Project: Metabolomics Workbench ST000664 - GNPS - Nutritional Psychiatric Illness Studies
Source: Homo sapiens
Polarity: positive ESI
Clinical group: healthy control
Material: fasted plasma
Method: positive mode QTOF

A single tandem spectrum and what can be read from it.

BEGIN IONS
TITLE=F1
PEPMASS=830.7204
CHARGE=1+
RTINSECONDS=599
184.0740 28
264.2708 21 C18H34N+
531.4422 27 C34H59O4+
533.4579 56 C34H61O4+
535.4659 30
548.5381 27 C36H70NO2+
557.4556 36 C36H61O4+
559.4659 21
571.4642 22
573.4818 85
575.4999 330
577.5134 26
601.5072 26
601.5314 22
812.7836 150
813.6908 26
823.6763 42
830.7185 999 C52H96NO6+ precursor
END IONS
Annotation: Lipid: TG 49:4 (C52H92O6, [M+NH4]+).
